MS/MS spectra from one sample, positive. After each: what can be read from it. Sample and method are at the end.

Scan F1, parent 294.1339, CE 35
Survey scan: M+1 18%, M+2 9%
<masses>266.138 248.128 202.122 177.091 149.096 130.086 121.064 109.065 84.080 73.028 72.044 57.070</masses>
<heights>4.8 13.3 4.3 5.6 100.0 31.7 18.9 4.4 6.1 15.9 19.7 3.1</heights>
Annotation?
Likely formula C15H19NO5 ([M+H]+, ion C15H20NO5+). Elutes at 1.7 min.
Peak assignments: 72.044 = C3H6NO+; 73.028 = C3H5O2+; 84.080 = C5H10N+; 109.065 = C7H9O+; 121.064 = C8H9O+; 130.086 = C6H12NO2+; 149.096 = C10H13O+; 177.091 = C11H13O2+; 202.122 = C13H16NO+; 248.128 = C14H18NO3+; 266.138 = C14H20NO4+

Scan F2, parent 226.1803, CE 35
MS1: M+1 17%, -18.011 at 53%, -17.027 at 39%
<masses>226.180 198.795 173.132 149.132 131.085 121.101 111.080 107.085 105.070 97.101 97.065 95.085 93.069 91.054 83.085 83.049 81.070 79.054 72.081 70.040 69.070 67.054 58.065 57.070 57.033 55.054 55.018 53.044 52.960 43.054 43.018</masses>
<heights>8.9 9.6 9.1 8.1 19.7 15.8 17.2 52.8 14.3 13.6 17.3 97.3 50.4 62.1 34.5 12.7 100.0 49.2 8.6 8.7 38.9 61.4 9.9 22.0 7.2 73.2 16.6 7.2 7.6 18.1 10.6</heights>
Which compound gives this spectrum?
Ion formula C13H24NO2+; adduct and structure open. Elutes at 1.7 min.
Peak assignments: 43.018 = C2H3O+; 43.054 = C3H7+; 55.018 = C3H3O+; 55.054 = C4H7+; 57.033 = C3H5O+; 57.070 = C4H9+; 58.065 = C3H8N+; 67.054 = C5H7+; 69.070 = C5H9+; 72.081 = C4H10N+; 79.054 = C6H7+; 81.070 = C6H9+; 83.049 = C5H7O+; 83.085 = C6H11+; 91.054 = C7H7+; 93.069 = C7H9+; 95.085 = C7H11+; 97.065 = C6H9O+; 97.101 = C7H13+; 105.070 = C8H9+; 107.085 = C8H11+; 111.080 = C7H11O+; 121.101 = C9H13+; 131.085 = C10H11+; 149.132 = C11H17+; 173.132 = C13H17+; 226.180 = precursor

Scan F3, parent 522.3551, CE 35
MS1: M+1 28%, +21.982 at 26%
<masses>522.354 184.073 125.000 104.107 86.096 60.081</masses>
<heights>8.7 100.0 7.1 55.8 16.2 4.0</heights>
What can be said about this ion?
LPC 18:1, C26H52NO7P, [M+H]+; lysophosphatidylcholine by its class-specific fragments. Elutes at 1.7 min.
Peak assignments: 60.081 = C3H10N+; 86.096 = C5H12N+; 104.107 = C5H14NO+; 125.000 = C2H6O4P+; 184.073 = C5H15NO4P+; 522.354 = precursor

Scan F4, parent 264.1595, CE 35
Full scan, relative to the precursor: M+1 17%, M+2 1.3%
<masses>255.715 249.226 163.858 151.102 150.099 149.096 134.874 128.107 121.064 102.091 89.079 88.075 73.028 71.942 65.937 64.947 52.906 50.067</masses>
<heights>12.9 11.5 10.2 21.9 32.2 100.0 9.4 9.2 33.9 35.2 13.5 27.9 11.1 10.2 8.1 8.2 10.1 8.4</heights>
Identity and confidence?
Likely formula C15H21NO3 ([M+H]+, ion C15H22NO3+). Elutes at 1.7 min.
Chance of each structure for C15H21NO3 [M+H]+: 2-(4-methoxyphenyl)-2-methyl-1-morpholin-4-ylpropan-1-one, COc1ccc(C(C)(C)C(=O)N2CCOCC2)cc1 6%; 1-(4-methoxyphenyl)-2-methyl-2-morpholin-4-ylpropan-1-one, COc1ccc(C(=O)C(C)(C)N2CCOCC2)cc1 4%; 2-(2-methoxyphenyl)-2-methyl-1-morpholin-4-ylpropan-1-one, COc1ccccc1C(C)(C)C(=O)N1CCOCC1 3%; something else 87%
Peak assignments: 73.028 = C3H5O2+; 88.075 = C4H10NO+; 102.091 = C5H12NO+; 121.064 = C8H9O+; 128.107 = C7H14NO+; 149.096 = C10H13O+

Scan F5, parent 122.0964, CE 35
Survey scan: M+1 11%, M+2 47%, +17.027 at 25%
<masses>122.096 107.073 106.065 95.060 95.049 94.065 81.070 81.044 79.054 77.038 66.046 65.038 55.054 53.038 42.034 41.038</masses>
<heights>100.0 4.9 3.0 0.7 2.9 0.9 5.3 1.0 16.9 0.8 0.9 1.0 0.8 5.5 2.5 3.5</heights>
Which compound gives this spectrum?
Ion formula C8H12N+; adduct and structure open. Elutes at 1.7 min.
Peak assignments: 41.038 = C3H5+; 42.034 = C2H4N+; 53.038 = C4H5+; 55.054 = C4H7+; 65.038 = C5H5+; 77.038 = C6H5+; 79.054 = C6H7+; 81.070 = C6H9+; 94.065 = C6H8N+; 106.065 = C7H8N+; 107.073 = C7H9N+•; 122.096 = precursor

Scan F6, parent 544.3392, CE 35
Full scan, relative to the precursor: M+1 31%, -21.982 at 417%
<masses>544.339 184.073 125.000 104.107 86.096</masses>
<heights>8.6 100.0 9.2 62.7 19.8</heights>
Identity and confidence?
Ion formula C26H52NNaO7P+; adduct and structure open. Class: Glycerophospholipids. Another ion of the same compound would help confirm this. Elutes at 1.7 min.
Peak assignments: 86.096 = C5H12N+; 104.107 = C5H14NO+; 544.339 = precursor

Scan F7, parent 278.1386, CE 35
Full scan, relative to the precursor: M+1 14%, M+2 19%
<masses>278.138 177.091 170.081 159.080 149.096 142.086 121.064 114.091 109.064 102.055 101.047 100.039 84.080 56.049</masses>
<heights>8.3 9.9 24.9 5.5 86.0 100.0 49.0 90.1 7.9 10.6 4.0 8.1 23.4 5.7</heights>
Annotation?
Ion formula C15H20NO4+; adduct and structure open. Class: Carboxylic acids and derivatives. Elutes at 1.7 min.
Peak assignments: 56.049 = C3H6N+; 84.080 = C5H10N+; 100.039 = C4H6NO2+; 102.055 = C4H8NO2+; 109.064 = C7H9O+; 114.091 = C6H12NO+; 121.064 = C8H9O+; 142.086 = C7H12NO2+; 149.096 = C10H13O+; 159.080 = C11H11O+; 170.081 = C8H12NO3+; 177.091 = C11H13O2+; 278.138 = precursor

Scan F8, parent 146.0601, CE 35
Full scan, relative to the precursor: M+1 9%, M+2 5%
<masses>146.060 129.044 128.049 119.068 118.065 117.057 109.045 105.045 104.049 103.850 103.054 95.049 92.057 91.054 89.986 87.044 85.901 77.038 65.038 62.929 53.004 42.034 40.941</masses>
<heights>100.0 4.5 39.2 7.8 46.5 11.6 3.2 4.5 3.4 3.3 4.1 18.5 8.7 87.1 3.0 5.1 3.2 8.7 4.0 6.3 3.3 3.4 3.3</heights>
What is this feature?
Ion formula C9H8NO+; adduct and structure open. Elutes at 1.7 min.
Peak assignments: 65.038 = C5H5+; 77.038 = C6H5+; 91.054 = C7H7+; 103.054 = C8H7+; 117.057 = C8H7N+•; 118.065 = C8H8N+; 128.049 = C9H6N+; 146.060 = precursor

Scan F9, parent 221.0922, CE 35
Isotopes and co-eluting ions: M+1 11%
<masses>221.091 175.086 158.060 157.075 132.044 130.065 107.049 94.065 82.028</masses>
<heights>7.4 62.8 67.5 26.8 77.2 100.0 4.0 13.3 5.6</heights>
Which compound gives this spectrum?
Likely formula C11H12N2O3 ([M+H]+, ion C11H13N2O3+). Elutes at 1.8 min.
Chance of each structure for C11H12N2O3 [M+H]+: Oxindolylalanine, NC(CC1C(=O)Nc2ccccc21)C(=O)O 21%; 2-amino-3-(3-hydroxyindol-3-yl)propanoic acid, NC(CC1(O)C=Nc2ccccc21)C(=O)O 5%; 2-(3-amino-2-oxo-3,4-dihydro-1H-quinolin-4-yl)acetic acid, NC1C(=O)Nc2ccccc2C1CC(=O)O 4%; NC1CC2(O)C(O)c3ccccc3N2C1=O (in silico) 3%; something else 67%
Peak assignments: 82.028 = C4H4NO+; 94.065 = C6H8N+; 107.049 = C7H7O+; 130.065 = C9H8N+; 132.044 = C8H6NO+; 157.075 = C10H9N2+; 158.060 = C10H8NO+; 175.086 = C10H11N2O+; 221.091 = precursor

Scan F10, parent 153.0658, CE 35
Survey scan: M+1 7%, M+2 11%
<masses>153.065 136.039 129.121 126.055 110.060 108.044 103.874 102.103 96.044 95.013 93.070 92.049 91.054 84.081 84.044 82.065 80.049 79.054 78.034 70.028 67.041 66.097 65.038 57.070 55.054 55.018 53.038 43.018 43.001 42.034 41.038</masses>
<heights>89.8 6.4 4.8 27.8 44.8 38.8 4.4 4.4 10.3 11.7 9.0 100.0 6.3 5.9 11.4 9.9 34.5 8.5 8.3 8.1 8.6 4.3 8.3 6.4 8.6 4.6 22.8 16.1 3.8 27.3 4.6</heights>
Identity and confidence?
Ion formula C7H9N2O2+; adduct and structure open. Elutes at 1.8 min.
Peak assignments: 41.038 = C3H5+; 42.034 = C2H4N+; 43.018 = C2H3O+; 53.038 = C4H5+; 55.018 = C3H3O+; 55.054 = C4H7+; 57.070 = C4H9+; 65.038 = C5H5+; 70.028 = C3H4NO+; 78.034 = C5H4N+; 79.054 = C6H7+; 80.049 = C5H6N+; 82.065 = C5H8N+; 84.044 = C4H6NO+; 92.049 = C6H6N+; 95.013 = C5H3O2+; 96.044 = C5H6NO+; 108.044 = C6H6NO+; 110.060 = C6H8NO+; 126.055 = C6H8NO2+; 136.039 = C7H6NO2+; 153.065 = precursor

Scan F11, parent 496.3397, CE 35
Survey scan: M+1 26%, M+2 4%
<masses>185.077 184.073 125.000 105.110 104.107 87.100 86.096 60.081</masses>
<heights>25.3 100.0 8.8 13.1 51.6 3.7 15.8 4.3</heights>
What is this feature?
LPC 16:0, C24H50NO7P, [M+H]+; lysophosphatidylcholine by its class-specific fragments. Elutes at 1.8 min.
Peak assignments: 60.081 = C3H10N+; 86.096 = C5H12N+; 104.107 = C5H14NO+; 125.000 = C2H6O4P+; 184.073 = C5H15NO4P+

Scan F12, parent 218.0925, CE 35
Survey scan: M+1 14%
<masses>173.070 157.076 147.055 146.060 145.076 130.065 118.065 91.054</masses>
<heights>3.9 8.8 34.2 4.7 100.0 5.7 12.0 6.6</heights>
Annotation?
Likely formula C11H11N3O2 ([M+H]+, ion C11H12N3O2+). Elutes at 1.8 min.
Peak assignments: 91.054 = C7H7+; 118.065 = C8H8N+; 130.065 = C9H8N+; 145.076 = C9H9N2+; 146.060 = C9H8NO+; 147.055 = C8H7N2O+; 157.076 = C10H9N2+

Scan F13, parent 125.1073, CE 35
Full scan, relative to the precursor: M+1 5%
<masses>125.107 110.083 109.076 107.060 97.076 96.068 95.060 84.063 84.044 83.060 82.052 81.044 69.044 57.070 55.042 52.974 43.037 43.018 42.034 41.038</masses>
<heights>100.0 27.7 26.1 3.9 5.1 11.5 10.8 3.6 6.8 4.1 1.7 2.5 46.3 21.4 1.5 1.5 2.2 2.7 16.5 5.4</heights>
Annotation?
Ion formula C7H13N2+; adduct and structure open. Class: Azoles. Elutes at 1.8 min.
Peak assignments: 41.038 = C3H5+; 42.034 = C2H4N+; 57.070 = C4H9+; 69.044 = C3H5N2+; 81.044 = C4H5N2+; 83.060 = C4H7N2+; 95.060 = C5H7N2+; 97.076 = C5H9N2+; 109.076 = C6H9N2+; 125.107 = precursor

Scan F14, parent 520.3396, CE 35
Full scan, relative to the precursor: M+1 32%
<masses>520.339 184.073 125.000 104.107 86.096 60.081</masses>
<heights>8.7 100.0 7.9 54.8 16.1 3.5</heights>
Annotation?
lysophosphatidylcholine; LPC 18:2; C26H50NO7P; [M+H]+. Elutes at 1.8 min.
Peak assignments: 86.096 = C5H12N+; 104.107 = C5H14NO+; 125.000 = C2H6O4P+; 184.073 = C5H15NO4P+; 520.339 = precursor

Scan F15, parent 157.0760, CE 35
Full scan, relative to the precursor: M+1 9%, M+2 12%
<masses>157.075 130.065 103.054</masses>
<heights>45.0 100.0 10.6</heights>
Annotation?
Ion formula C10H9N2+; adduct and structure open. Elutes at 1.8 min.
Peak assignments: 103.054 = C8H7+; 130.065 = C9H8N+; 157.075 = precursor

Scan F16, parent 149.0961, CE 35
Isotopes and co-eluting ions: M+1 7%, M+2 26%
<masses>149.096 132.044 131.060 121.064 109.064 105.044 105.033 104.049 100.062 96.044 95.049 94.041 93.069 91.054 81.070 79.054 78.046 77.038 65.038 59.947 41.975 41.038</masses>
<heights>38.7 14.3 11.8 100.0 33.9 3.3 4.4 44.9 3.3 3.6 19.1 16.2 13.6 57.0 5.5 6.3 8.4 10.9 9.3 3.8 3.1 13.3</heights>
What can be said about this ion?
Ion formula C10H13O+; adduct and structure open. Elutes at 1.8 min.
Chance of each structure for C10H12O [M+H]+: Anethole, CC=Cc1ccc(OC)cc1 29%; something else 71%
Peak assignments: 41.038 = C3H5+; 65.038 = C5H5+; 77.038 = C6H5+; 79.054 = C6H7+; 81.070 = C6H9+; 91.054 = C7H7+; 93.069 = C7H9+; 94.041 = C6H6O+•; 95.049 = C6H7O+; 105.033 = C7H5O+; 109.064 = C7H9O+; 121.064 = C8H9O+; 149.096 = precursor

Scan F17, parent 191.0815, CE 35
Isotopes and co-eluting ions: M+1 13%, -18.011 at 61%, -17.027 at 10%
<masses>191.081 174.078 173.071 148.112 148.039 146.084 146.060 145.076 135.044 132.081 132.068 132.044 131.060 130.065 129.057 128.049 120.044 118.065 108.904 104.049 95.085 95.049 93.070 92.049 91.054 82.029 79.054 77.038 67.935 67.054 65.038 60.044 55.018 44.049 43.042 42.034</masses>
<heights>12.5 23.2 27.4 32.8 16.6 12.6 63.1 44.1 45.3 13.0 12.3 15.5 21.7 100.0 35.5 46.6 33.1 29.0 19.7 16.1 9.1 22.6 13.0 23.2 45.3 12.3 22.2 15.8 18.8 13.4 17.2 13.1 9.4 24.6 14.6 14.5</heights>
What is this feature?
Likely formula C10H10N2O2 ([M+H]+, ion C10H11N2O2+). Elutes at 1.8 min.
Peak assignments: 42.034 = C2H4N+; 44.049 = C2H6N+; 55.018 = C3H3O+; 60.044 = C2H6NO+; 65.038 = C5H5+; 67.054 = C5H7+; 77.038 = C6H5+; 79.054 = C6H7+; 82.029 = C4H4NO+; 91.054 = C7H7+; 92.049 = C6H6N+; 93.070 = C7H9+; 95.049 = C6H7O+; 95.085 = C7H11+; 104.049 = C7H6N+; 118.065 = C8H8N+; 120.044 = C7H6NO+; 128.049 = C9H6N+; 129.057 = C9H7N+•; 130.065 = C9H8N+; 131.060 = C8H7N2+; 132.044 = C8H6NO+; 132.081 = C9H10N+; 135.044 = C8H7O2+; 145.076 = C9H9N2+; 146.060 = C9H8NO+; 146.084 = C9H10N2+•; 148.039 = C8H6NO2+; 173.071 = C10H9N2O+; 174.078 = C10H10N2O+•; 191.081 = precursor

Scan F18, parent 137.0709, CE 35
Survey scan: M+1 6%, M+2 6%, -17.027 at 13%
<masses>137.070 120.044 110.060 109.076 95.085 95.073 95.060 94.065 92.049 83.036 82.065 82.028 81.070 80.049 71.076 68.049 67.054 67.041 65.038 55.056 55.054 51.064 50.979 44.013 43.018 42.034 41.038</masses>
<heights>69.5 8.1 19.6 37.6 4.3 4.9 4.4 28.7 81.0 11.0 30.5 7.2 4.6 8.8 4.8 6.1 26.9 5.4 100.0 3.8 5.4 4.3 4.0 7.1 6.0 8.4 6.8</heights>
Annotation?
Ion formula C7H9N2O+; adduct and structure open. Elutes at 1.8 min.
Peak assignments: 41.038 = C3H5+; 42.034 = C2H4N+; 43.018 = C2H3O+; 44.013 = CH2NO+; 55.054 = C4H7+; 65.038 = C5H5+; 67.054 = C5H7+; 68.049 = C4H6N+; 80.049 = C5H6N+; 81.070 = C6H9+; 82.028 = C4H4NO+; 82.065 = C5H8N+; 92.049 = C6H6N+; 94.065 = C6H8N+; 95.060 = C5H7N2+; 109.076 = C6H9N2+; 110.060 = C6H8NO+; 120.044 = C7H6NO+; 137.070 = precursor

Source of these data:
Sample origin: Homo sapiens
Instrument: Thermo Orbitrap Fusion Lumos Tribrid
Method: HILIC positive
Treatment: CD19 CAR T cell therapy
Clinical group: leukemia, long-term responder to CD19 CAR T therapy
Material: bone marrow serum
Time: day 28 after CAR T infusion
Sample: sample source: Bone marrow serum
Title: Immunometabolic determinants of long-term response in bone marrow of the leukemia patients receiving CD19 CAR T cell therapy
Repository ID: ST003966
